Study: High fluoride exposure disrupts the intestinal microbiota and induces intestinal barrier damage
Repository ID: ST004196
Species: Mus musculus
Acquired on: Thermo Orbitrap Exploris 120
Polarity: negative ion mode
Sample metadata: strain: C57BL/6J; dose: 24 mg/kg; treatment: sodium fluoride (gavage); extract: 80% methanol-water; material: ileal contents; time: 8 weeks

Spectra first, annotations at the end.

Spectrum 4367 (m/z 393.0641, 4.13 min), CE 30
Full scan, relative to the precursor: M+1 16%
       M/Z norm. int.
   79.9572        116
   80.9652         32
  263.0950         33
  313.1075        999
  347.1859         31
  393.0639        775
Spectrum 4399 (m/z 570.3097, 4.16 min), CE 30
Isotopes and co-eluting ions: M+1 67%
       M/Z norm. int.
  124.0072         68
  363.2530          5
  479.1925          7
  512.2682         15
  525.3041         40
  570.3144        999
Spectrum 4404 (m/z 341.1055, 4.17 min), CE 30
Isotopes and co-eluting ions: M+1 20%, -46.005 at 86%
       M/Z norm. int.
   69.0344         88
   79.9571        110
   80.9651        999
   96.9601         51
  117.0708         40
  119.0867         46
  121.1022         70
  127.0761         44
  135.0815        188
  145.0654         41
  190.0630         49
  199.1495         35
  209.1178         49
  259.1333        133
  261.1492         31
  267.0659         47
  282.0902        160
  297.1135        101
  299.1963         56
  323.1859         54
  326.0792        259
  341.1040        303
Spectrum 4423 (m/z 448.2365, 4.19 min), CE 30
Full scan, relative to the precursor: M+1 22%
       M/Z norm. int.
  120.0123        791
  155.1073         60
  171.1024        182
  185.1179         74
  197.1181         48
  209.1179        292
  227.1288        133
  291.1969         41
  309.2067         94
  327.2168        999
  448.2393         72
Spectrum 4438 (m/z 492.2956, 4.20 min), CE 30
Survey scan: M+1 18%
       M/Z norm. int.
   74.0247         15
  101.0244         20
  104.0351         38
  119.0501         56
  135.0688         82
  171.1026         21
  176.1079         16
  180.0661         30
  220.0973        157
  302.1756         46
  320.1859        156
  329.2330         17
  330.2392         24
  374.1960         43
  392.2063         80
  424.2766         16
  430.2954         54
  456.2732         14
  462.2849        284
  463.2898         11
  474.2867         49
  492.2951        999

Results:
4367 (393.0641): Ion C18H17O8S-, likely [M-H]- of C18H18O8S; structure open. Estimated probability 0.99.
Fragment ions: 313.1075 C18H17O5- (SO3 lost); 393.0639 C18H17O8S- (precursor)
4399 (570.3097): No confident match or formula.
4404 (341.1055): Ion formula C16H21O6S-; adduct and structure open. Estimated probability 0.98.
Fragment ions: 69.0344 C4H5O-; 80.9651 HO3S-; 96.9601 HO4S-; 117.0708 C9H9-; 119.0867 C9H11-; 121.1022 C9H13-; 127.0761 C7H11O2-; 135.0815 C9H11O-; 145.0654 C10H9O-; 209.1178 C12H17O3-; 259.1333 C16H19O3- (H2O3S lost); 341.1040 C16H21O6S- (precursor)
4423 (448.2365): Ion formula C21H38NO7S-; adduct and structure open.
Fragment ions: 120.0123 C3H6NO2S-; 155.1073 C9H15O2-; 171.1024 C9H15O3-; 185.1179 C10H17O3-; 197.1181 C11H17O3-; 209.1179 C12H17O3-; 227.1288 C12H19O4-; 291.1969 C18H27O3-; 309.2067 C18H29O4-; 327.2168 C18H31O5-; 448.2393 C21H38NO7S- (precursor)
4438 (492.2956): Ion formula probably C27H42NO7-.
Fragment ions: 74.0247 C2H4NO2-; 101.0244 C4H5O3-; 104.0351 C3H6NO3-; 119.0501 C8H7O-; 135.0688 C8H9NO-•; 171.1026 C9H15O3-; 176.1079 C11H14NO-; 180.0661 C9H10NO3-; 220.0973 C12H14NO3-; 302.1756 C18H24NO3-; 320.1859 C18H26NO4-; 329.2330 C18H33O5-; 374.1960 C21H28NO5-; 392.2063 C21H30NO6-; 430.2954 C26H40NO4- (CH2O3 lost); 462.2849 C26H40NO6- (CH2O lost); 492.2951 C27H42NO7- (precursor)
